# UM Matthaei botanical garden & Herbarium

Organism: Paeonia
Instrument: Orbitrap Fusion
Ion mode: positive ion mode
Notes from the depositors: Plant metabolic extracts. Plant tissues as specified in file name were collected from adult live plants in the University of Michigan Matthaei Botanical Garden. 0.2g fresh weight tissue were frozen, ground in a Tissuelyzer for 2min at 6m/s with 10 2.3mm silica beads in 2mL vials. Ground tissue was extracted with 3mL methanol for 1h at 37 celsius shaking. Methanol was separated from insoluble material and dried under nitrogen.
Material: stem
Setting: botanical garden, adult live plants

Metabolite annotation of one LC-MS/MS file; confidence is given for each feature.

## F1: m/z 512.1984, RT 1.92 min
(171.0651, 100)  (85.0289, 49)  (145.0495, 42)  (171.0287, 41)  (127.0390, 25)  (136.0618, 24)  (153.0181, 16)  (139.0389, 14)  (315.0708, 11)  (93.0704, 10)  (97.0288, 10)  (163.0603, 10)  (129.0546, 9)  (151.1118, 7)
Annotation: Ion C20H34NO14+, likely [M+NH4]+ of C20H30O14; structure open. (p = 0.92).
Annotated peaks: 85.0289 C4H5O2+; 93.0704 C7H9+; 97.0288 C5H5O2+; 127.0390 C6H7O3+; 129.0546 C6H9O3+; 139.0389 C7H7O3+; 145.0495 C6H9O4+; 151.1118 C10H15O+; 153.0181 C7H5O4+; 163.0603 C6H11O5+; 171.0287 C7H7O5+; 171.0651 C8H11O4+

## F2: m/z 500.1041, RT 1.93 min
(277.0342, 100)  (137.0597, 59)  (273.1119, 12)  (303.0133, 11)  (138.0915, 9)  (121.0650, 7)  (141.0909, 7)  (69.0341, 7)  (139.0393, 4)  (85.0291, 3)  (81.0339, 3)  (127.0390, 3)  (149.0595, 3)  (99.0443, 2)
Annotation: Ion C20H22NO14+, likely [M+NH4]+ of C20H18O14; structure open. (p = 0.97).
Candidates for C20H18O14 [M+NH4]+, with the chance of each: O=CC(O)C1OC(=O)c2cc(O)c(O)c(O)c2-c2c(cc(O)c(O)c2O)C(=O)OCC(O)C1O 7%; O=C1OC2C(O)OC(CO)C(O)C2OC(=O)c2cc(O)c(O)c(O)c2-c2c1cc(O)c(O)c2O 6%; O=C1OC2C(CO)OC(O)C(O)C2OC(=O)c2cc(O)c(O)c(O)c2-c2c1cc(O)c(O)c2O 4%; O=CC1OC(=O)c2cc(O)c(O)c(O)c2-c2c(cc(O)c(O)c2O)C(=O)OC1C(O)C(O)CO 4%; not listed 79%
Annotated peaks: 69.0341 C4H5O+; 121.0650 C8H9O+; 137.0597 C8H9O2+; 141.0909 C8H13O2+; 273.1119 C16H17O4+; 277.0342 C13H9O7+

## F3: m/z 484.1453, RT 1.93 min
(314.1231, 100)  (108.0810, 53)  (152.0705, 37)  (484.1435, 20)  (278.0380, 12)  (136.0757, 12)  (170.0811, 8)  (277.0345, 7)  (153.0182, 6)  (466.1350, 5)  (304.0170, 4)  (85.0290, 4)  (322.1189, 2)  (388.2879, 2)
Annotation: Ion C21H26NO12+, likely [M+H]+ of C21H25NO12; structure open. (p = 0.94).
Annotated peaks: 108.0810 C7H10N+; 136.0757 C8H10NO+; 152.0705 C8H10NO2+; 153.0182 C7H5O4+; 170.0811 C8H12NO3+; 277.0345 C13H9O7+; 314.1231 C14H20NO7+; 466.1350 C21H24NO11+; 484.1435 C21H26NO12+ (precursor)

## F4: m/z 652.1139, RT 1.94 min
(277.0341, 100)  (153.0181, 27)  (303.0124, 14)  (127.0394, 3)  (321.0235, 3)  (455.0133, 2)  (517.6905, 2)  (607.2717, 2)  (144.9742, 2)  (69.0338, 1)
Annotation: Ion formula C27H26NO18+; adduct and structure open. (p = 1.00).
Annotated peaks: 153.0181 C7H5O4+; 277.0341 C13H9O7+

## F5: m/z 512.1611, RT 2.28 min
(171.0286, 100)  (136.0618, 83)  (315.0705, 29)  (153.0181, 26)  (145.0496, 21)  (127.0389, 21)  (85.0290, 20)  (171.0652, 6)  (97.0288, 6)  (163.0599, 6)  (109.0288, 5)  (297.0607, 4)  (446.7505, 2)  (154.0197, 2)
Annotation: Ion C19H30NO15+, likely [M+NH4]+ of C19H26O15; structure open. (p = 0.96).
Annotated peaks: 85.0290 C4H5O2+; 97.0288 C5H5O2+; 109.0288 C6H5O2+; 127.0389 C6H7O3+; 145.0496 C6H9O4+; 153.0181 C7H5O4+; 163.0599 C6H11O5+; 171.0286 C7H7O5+; 171.0652 C8H11O4+; 315.0705 C13H15O9+

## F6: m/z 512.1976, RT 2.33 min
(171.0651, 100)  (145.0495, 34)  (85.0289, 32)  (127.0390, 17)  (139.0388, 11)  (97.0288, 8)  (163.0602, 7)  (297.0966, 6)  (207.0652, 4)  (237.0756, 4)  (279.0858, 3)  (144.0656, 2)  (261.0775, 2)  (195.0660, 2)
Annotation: Ion C20H34NO14+, likely [M+NH4]+ of C20H30O14; structure open. (p = 0.97).
Annotated peaks: 85.0289 C4H5O2+; 97.0288 C5H5O2+; 127.0390 C6H7O3+; 139.0388 C7H7O3+; 145.0495 C6H9O4+; 163.0602 C6H11O5+; 171.0651 C8H11O4+

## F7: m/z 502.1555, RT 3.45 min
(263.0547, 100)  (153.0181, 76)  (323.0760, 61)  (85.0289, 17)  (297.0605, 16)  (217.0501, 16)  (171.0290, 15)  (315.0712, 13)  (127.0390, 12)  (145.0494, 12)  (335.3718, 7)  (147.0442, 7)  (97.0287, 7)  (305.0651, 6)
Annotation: Ion C21H28NO13+, likely [M+NH4]+ of C21H24O13; structure open. (p = 0.94).
Candidates for C21H24O13 [M+NH4]+, with the chance of each: O=C1CC(c2ccc(O)cc2)C2(O1)C(=O)OC1C(OC3OC(CO)C(O)C(O)C3O)COC12O 7%; O=C1CC(c2ccc(O)cc2)C2(O1)C(=O)OC1C(O)COC12OC1OC(CO)C(O)C(O)C1O 4%; not listed 89%
Annotated peaks: 85.0289 C4H5O2+; 97.0287 C5H5O2+; 127.0390 C6H7O3+; 145.0494 C6H9O4+; 147.0442 C9H7O2+; 153.0181 C7H5O4+; 171.0290 C7H7O5+; 217.0501 C12H9O4+; 263.0547 C13H11O6+; 297.0605 C13H13O8+; 305.0651 C15H13O7+; 315.0712 C13H15O9+; 323.0760 C15H15O8+

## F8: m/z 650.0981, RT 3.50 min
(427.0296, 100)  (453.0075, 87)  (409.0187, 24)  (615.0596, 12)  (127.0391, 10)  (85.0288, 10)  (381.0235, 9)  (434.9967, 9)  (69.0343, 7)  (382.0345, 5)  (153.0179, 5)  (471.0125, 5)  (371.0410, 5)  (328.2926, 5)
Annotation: Ion C27H24NO18+, likely [M+NH4]+ of C27H20O18; structure open. (p = 0.98).
Annotated peaks: 69.0343 C4H5O+; 85.0288 C4H5O2+; 127.0391 C6H7O3+; 153.0179 C7H5O4+; 371.0410 C18H11O9+; 427.0296 C20H11O11+; 615.0596 C27H19O17+

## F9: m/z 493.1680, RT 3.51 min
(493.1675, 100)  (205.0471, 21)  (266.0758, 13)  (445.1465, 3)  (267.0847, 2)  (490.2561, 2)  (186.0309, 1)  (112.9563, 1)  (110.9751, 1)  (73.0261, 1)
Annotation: Ion C22H30NaO11+, likely [M+Na]+ of C22H30O11; structure open. (p = 0.97).
Candidates for C22H30O11 [M+Na]+, with the chance of each: COc1cc(C(O)C(CO)Oc2c(OC)cc(C(O)C(O)CO)cc2OC)cc(OC)c1O (in silico) 18%; not listed 82%
Annotated peaks: 205.0471 C9H10NaO4+; 266.0758 C11H15NaO6+•; 267.0847 C11H16NaO6+; 445.1465 C21H26NaO9+; 493.1675 C22H30NaO11+ (precursor)

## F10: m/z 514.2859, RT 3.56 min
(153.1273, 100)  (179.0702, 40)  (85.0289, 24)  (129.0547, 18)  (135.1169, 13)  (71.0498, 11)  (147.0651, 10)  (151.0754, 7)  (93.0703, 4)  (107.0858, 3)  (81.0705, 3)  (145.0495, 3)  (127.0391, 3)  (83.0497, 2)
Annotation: Ion C22H44NO12+, likely [M+NH4]+ of C22H40O12; structure open. (p = 0.99).
Annotated peaks: 71.0498 C4H7O+; 85.0289 C4H5O2+; 93.0703 C7H9+; 129.0547 C6H9O3+; 135.1169 C10H15+; 147.0651 C6H11O4+; 151.0754 C9H11O2+; 153.1273 C10H17O+; 179.0702 C10H11O3+

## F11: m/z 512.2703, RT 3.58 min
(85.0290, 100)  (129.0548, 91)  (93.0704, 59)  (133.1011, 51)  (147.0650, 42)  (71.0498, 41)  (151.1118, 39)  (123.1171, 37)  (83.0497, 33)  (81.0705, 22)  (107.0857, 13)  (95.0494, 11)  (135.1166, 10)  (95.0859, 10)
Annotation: Ion C22H42NO12+, likely [M+NH4]+ of C22H38O12; structure open. (p = 0.98).
Annotated peaks: 71.0498 C4H7O+; 81.0705 C6H9+; 83.0497 C5H7O+; 85.0290 C4H5O2+; 93.0704 C7H9+; 95.0494 C6H7O+; 95.0859 C7H11+; 107.0857 C8H11+; 123.1171 C9H15+; 129.0548 C6H9O3+; 133.1011 C10H13+; 135.1166 C10H15+; 147.0650 C6H11O4+; 151.1118 C10H15O+

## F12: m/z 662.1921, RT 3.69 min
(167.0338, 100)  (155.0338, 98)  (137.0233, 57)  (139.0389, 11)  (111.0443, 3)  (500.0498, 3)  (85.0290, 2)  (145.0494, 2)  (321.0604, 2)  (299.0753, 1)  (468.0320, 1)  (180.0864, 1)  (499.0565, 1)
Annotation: Ion C27H36NO18+, likely [M+NH4]+ of C27H32O18; structure open. (p = 0.94).
Annotated peaks: 137.0233 C7H5O3+; 139.0389 C7H7O3+; 155.0338 C7H7O4+; 167.0338 C8H7O4+

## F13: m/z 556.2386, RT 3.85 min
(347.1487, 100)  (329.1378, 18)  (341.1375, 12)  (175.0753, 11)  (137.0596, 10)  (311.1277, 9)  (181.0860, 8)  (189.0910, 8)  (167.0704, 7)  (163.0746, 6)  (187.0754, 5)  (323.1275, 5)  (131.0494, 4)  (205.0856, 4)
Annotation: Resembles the [M+NH4]+ spectrum of a known compound (COc1ccc(C2Oc3c(OC)cc(CCCO)cc3C2COC2OC(CO)C(O)C(O)C2O)cc1OC, m/z 554.2596); the precursor differs by +O -CH2. Likely C26H34O12, observed as [M+NH4]+. The scaffold is a hypothesis.
Annotated peaks: 131.0494 C9H7O+; 137.0596 C8H9O2+; 163.0746 C10H11O2+; 167.0704 C9H11O3+; 175.0753 C11H11O2+; 189.0910 C12H13O2+; 329.1378 C19H21O5+; 347.1487 C19H23O6+

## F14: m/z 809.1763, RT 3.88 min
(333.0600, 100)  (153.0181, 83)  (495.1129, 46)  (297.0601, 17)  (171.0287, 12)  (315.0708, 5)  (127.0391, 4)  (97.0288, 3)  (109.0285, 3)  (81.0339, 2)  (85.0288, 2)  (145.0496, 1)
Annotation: Ion C35H37O22+, likely [M+H]+ of C35H36O22; structure open. (p = 0.99).
Annotated peaks: 127.0391 C6H7O3+; 153.0181 C7H5O4+; 171.0287 C7H7O5+; 297.0601 C13H13O8+; 315.0708 C13H15O9+; 333.0600 C16H13O8+; 495.1129 C22H23O13+

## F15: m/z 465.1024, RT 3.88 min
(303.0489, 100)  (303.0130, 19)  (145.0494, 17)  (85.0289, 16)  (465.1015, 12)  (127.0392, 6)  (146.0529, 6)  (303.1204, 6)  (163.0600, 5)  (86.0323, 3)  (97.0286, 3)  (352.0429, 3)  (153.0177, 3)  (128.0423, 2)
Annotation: C21H20O12, [M+H]+: Hyperoside or an isomer (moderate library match). O=c1c(OC2OC(CO)C(O)C(O)C2O)c(-c2ccc(O)c(O)c2)oc2cc(O)cc(O)c12 The spectrum does not separate it from Isoquercitroside (O=c1c(OC2OC(C(O)CO)C(O)C2O)c(-c2ccc(O)c(O)c2)oc2cc(O)cc(O)c12).
Annotated peaks: 85.0289 C4H5O2+; 97.0286 C5H5O2+; 127.0392 C6H7O3+; 145.0494 C6H9O4+; 153.0177 C7H5O4+; 303.0489 C15H11O7+; 465.1015 C21H21O12+ (precursor)

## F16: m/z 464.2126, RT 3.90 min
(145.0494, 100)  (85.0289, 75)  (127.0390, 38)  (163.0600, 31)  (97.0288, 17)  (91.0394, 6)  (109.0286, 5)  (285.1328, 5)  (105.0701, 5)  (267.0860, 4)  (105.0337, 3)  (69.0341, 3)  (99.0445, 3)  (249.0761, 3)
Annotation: Ion C20H34NO11+, likely [M+NH4]+ of C20H30O11; structure open. (p = 1.00).
Candidates for C20H30O11 [M+NH4]+, with the chance of each: OCC1OC(OCC2OC(OCCc3ccccc3)C(O)C(O)C2O)C(O)C(O)C1O 13%; Phenethyl sophoroside, OCC1OC(OC2C(OCCc3ccccc3)OC(CO)C(O)C2O)C(O)C(O)C1O 7%; not listed 80%
Annotated peaks: 85.0289 C4H5O2+; 91.0394 C3H7O3+; 97.0288 C5H5O2+; 105.0701 C8H9+; 109.0286 C6H5O2+; 127.0390 C6H7O3+; 145.0494 C6H9O4+; 163.0600 C6H11O5+; 285.1328 C14H21O6+

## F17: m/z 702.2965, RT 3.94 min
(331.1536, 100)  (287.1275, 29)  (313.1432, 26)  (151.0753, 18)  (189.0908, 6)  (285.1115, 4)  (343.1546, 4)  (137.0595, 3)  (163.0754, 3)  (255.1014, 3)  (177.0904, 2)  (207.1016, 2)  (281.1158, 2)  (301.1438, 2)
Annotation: Ion C32H48NO16+, likely [M+NH4]+ of C32H44O16; structure open. (p = 0.99).
Annotated peaks: 151.0753 C9H11O2+; 189.0908 C12H13O2+; 285.1115 C17H17O4+; 287.1275 C17H19O4+; 313.1432 C19H21O4+; 331.1536 C19H23O5+

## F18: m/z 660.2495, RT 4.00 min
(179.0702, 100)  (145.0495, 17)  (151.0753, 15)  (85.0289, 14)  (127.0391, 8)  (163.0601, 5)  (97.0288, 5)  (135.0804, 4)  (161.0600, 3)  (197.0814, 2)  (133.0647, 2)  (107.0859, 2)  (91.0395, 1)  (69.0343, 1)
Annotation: Ion C29H42NO16+, likely [M+NH4]+ of C29H38O16; structure open. (p = 0.99).
Candidates for C29H38O16 [M+NH4]+, with the chance of each: CC12CC3(O)OC(O1)C1(COC(=O)c4ccccc4)C3CC21OC1OC(COC2OC(CO)C(O)C(O)C2O)C(O)C(O)C1O 13%; CC12CC(O)C3CC1(OC1OC(COC4OC(CO)C(O)C(O)C4O)C(O)C(O)C1O)C3(COC(=O)c1ccccc1)C(=O)O2 6%; not listed 81%
Annotated peaks: 85.0289 C4H5O2+; 97.0288 C5H5O2+; 127.0391 C6H7O3+; 135.0804 C9H11O+; 145.0495 C6H9O4+; 151.0753 C9H11O2+; 163.0601 C6H11O5+; 179.0702 C10H11O3+

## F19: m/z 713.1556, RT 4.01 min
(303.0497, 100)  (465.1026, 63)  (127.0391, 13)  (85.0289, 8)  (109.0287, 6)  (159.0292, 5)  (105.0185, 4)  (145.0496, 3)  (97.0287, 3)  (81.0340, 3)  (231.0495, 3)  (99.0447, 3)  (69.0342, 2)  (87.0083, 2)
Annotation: Ion C30H33O20+, likely [M+H]+ of C30H32O20; structure open. Class: Flavonoids. (p = 0.99).
Candidates for C30H32O20 [M+H]+, with the chance of each: O=C(O)CC(=O)OCC1OC(Oc2c(-c3ccc(OC4OC(CO)C(O)C(O)C4O)c(O)c3)oc3cc(O)cc(O)c3c2=O)C(O)C(O)C1O 13%; O=C(O)CC(=O)OCC1OC(OCC2OC(Oc3c(-c4ccc(O)c(O)c4)oc4cc(O)cc(O)c4c3=O)C(O)C(O)C2O)C(O)C(O)C1O (in silico) 11%; O=C(O)CC(=O)OCC1OC(Oc2c(-c3ccc(O)c(OC4OC(CO)C(O)C(O)C4O)c3)oc3cc(O)cc(O)c3c2=O)C(O)C(O)C1O (in silico) 3%; not listed 73%
Annotated peaks: 85.0289 C4H5O2+; 109.0287 C6H5O2+; 127.0391 C6H7O3+; 159.0292 C6H7O5+; 303.0497 C15H11O7+; 465.1026 C21H21O12+

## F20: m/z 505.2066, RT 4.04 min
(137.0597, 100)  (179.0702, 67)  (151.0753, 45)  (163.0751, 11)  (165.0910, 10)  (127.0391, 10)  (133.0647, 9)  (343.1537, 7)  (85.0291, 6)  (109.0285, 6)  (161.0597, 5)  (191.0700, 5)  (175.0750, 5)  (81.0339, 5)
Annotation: Ion formula C26H33O10+; adduct and structure open. (p = 0.98).
Annotated peaks: 81.0339 C5H5O+; 85.0291 C4H5O2+; 109.0285 C6H5O2+; 127.0391 C6H7O3+; 133.0647 C9H9O+; 137.0597 C8H9O2+; 151.0753 C9H11O2+; 161.0597 C10H9O2+; 163.0751 C10H11O2+; 165.0910 C10H13O2+; 175.0750 C11H11O2+; 179.0702 C10H11O3+; 191.0700 C11H11O3+; 343.1537 C20H23O5+

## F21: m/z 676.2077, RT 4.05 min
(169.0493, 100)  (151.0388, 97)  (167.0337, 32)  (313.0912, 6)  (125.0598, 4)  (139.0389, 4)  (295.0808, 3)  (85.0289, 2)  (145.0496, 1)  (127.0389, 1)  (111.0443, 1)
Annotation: Ion C28H38NO18+, likely [M+NH4]+ of C28H34O18; structure open. (p = 0.96).
Annotated peaks: 125.0598 C7H9O2+; 151.0388 C8H7O3+; 167.0337 C8H7O4+; 169.0493 C8H9O4+; 313.0912 C14H17O8+

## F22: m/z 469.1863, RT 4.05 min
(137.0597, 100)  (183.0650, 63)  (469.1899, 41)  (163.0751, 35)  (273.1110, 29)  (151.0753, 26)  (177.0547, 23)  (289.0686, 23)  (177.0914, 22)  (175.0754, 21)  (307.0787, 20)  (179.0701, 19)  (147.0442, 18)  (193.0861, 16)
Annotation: Best ion formula, uncertain: C26H29O8+. (p = 0.59).
Annotated peaks: 137.0597 C8H9O2+; 147.0442 C9H7O2+; 151.0753 C9H11O2+; 163.0751 C10H11O2+; 175.0754 C11H11O2+; 177.0547 C10H9O3+; 177.0914 C11H13O2+; 179.0701 C10H11O3+; 183.0650 C9H11O4+; 193.0861 C11H13O3+; 273.1110 C16H17O4+; 469.1899 C26H29O8+ (precursor)

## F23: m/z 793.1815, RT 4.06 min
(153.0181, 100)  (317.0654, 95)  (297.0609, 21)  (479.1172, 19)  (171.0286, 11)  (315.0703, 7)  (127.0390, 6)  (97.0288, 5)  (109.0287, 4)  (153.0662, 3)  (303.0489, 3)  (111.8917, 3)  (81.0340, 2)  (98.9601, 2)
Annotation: Ion C35H37O21+, likely [M+H]+ of C35H36O21; structure open. (p = 0.96).
Annotated peaks: 97.0288 C5H5O2+; 127.0390 C6H7O3+; 153.0181 C7H5O4+; 171.0286 C7H7O5+; 297.0609 C13H13O8+; 315.0703 C13H15O9+; 317.0654 C16H13O7+; 479.1172 C22H23O12+

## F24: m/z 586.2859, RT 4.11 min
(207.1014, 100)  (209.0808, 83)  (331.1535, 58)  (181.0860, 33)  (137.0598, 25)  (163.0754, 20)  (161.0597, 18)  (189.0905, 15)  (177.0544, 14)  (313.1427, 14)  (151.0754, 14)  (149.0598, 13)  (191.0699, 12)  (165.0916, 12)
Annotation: Ion C28H44NO12+, likely [M+NH4]+ of C28H40O12; structure open. (p = 0.94).
Annotated peaks: 137.0598 C8H9O2+; 149.0598 C9H9O2+; 151.0754 C9H11O2+; 161.0597 C10H9O2+; 163.0754 C10H11O2+; 165.0916 C10H13O2+; 177.0544 C10H9O3+; 181.0860 C10H13O3+; 189.0905 C12H13O2+; 191.0699 C11H11O3+; 207.1014 C12H15O3+; 209.0808 C11H13O4+; 313.1427 C19H21O4+; 331.1535 C19H23O5+

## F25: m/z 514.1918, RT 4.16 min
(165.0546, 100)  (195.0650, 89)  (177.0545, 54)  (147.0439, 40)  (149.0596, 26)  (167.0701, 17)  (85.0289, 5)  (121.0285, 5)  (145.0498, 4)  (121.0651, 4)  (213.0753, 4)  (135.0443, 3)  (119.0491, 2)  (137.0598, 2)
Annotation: Ion C23H32NO12+, likely [M+NH4]+ of C23H28O12; structure open. (p = 0.99).
Annotated peaks: 85.0289 C4H5O2+; 121.0285 C7H5O2+; 121.0651 C8H9O+; 145.0498 C6H9O4+; 147.0439 C9H7O2+; 149.0596 C9H9O2+; 165.0546 C9H9O3+; 167.0701 C9H11O3+; 177.0545 C10H9O3+; 195.0650 C10H11O4+

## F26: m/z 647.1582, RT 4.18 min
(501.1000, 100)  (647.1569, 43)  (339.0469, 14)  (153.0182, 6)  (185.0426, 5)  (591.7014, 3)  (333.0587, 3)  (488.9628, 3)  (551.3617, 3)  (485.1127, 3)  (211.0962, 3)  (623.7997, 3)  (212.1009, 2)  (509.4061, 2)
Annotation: Ion formula C28H32NaO16+; adduct and structure open. (p = 1.00).
Annotated peaks: 153.0182 C7H5O4+; 185.0426 C6H10NaO5+; 339.0469 C16H12NaO7+; 501.1000 C22H22NaO12+; 647.1569 C28H32NaO16+ (precursor)

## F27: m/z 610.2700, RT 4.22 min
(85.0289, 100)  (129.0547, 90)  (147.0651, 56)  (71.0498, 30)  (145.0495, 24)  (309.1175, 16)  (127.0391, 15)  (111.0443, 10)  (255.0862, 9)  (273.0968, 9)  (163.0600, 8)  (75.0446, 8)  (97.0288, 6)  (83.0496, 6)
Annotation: Ion C26H44NO15+, likely [M+NH4]+ of C26H40O15; structure open. (p = 1.00).
Annotated peaks: 71.0498 C4H7O+; 75.0446 C3H7O2+; 83.0496 C5H7O+; 85.0289 C4H5O2+; 97.0288 C5H5O2+; 111.0443 C6H7O2+; 127.0391 C6H7O3+; 129.0547 C6H9O3+; 145.0495 C6H9O4+; 147.0651 C6H11O4+; 163.0600 C6H11O5+; 255.0862 C12H15O6+; 273.0968 C12H17O7+; 309.1175 C12H21O9+

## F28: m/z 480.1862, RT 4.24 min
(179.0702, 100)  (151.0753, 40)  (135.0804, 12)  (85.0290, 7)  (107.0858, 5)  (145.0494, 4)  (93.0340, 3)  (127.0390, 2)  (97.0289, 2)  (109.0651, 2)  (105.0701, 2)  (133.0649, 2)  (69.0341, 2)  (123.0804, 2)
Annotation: Ion C23H30NO10+, likely [M+NH4]+ of C23H26O10; structure open. (p = 0.86).
Candidates for C23H26O10 [M+NH4]+, with the chance of each: CC12CC3OC(=O)C4(COC(=O)c5ccccc5)C3CC14OC1C(OC(CO)C(O)C1O)O2 7%; CC12CC(=O)C3CC(COC(=O)c4ccccc4)(C3O1)C21OC2OC(CO)C(O)C(O)C2O1 6%; not listed 87%
Annotated peaks: 85.0290 C4H5O2+; 107.0858 C8H11+; 135.0804 C9H11O+; 145.0494 C6H9O4+; 151.0753 C9H11O2+; 179.0702 C10H11O3+

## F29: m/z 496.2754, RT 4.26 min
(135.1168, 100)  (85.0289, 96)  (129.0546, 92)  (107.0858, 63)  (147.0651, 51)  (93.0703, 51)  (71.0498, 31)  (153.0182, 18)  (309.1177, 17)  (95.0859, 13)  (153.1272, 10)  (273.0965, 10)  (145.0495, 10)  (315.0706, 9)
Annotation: Ion C22H42NO11+, likely [M+NH4]+ of C22H38O11; structure open. (p = 0.98).
Annotated peaks: 71.0498 C4H7O+; 85.0289 C4H5O2+; 93.0703 C7H9+; 95.0859 C7H11+; 107.0858 C8H11+; 129.0546 C6H9O3+; 135.1168 C10H15+; 145.0495 C6H9O4+; 147.0651 C6H11O4+; 153.0182 C7H5O4+; 153.1272 C10H17O+; 309.1177 C12H21O9+

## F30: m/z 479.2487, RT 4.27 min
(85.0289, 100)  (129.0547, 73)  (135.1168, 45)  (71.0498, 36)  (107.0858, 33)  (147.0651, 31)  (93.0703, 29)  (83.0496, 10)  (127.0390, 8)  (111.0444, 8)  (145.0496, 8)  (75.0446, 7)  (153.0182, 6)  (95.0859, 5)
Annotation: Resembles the [M+H]+ spectrum of 7-Hydroxy-3,7-dimethyl-3-octen-1-yl 6-O-(6-deoxy-alpha-L-mannopyranosyl)-beta-D-glucopyranoside (CC(=CCCC(C)(C)O)CCOC1OC(COC2OC(C)C(O)C(O)C2O)C(O)C(O)C1O, m/z 481.2643); the precursor differs by -H2. Likely C22H38O11, observed as [M+H]+. The scaffold is a hypothesis.
Annotated peaks: 71.0498 C4H7O+; 83.0496 C5H7O+; 85.0289 C4H5O2+; 93.0703 C7H9+; 95.0859 C7H11+; 107.0858 C8H11+; 111.0444 C6H7O2+; 127.0390 C6H7O3+; 129.0547 C6H9O3+; 135.1168 C10H15+; 145.0496 C6H9O4+; 147.0651 C6H11O4+

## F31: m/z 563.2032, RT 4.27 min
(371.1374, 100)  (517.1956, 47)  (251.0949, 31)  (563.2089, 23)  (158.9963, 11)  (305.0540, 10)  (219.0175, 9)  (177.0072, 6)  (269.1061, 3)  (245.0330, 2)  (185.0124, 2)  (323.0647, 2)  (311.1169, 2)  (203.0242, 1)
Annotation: Not annotated.

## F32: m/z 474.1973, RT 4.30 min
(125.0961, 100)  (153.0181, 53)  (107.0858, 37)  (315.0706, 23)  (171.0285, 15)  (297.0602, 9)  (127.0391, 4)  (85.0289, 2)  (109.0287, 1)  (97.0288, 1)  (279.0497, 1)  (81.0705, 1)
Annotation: Ion C21H32NO11+, likely [M+NH4]+ of C21H28O11; structure open. (p = 0.99).
Annotated peaks: 107.0858 C8H11+; 125.0961 C8H13O+; 153.0181 C7H5O4+; 171.0285 C7H7O5+; 297.0602 C13H13O8+; 315.0706 C13H15O9+

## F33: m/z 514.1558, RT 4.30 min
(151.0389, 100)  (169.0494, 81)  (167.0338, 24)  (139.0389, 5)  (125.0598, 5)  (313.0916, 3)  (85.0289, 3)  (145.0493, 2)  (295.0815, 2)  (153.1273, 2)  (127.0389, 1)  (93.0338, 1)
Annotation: Ion C22H28NO13+, likely [M+NH4]+ of C22H24O13; structure open. (p = 0.99).
Candidates for C22H24O13 [M+NH4]+, with the chance of each: COc1cc(C(=O)Oc2cc(OC3OC(CO)C(O)C(O)C3O)cc(O)c2CC(=O)O)ccc1O 12%; not listed 88%
Annotated peaks: 125.0598 C7H9O2+; 139.0389 C7H7O3+; 151.0389 C8H7O3+; 167.0338 C8H7O4+; 169.0494 C8H9O4+
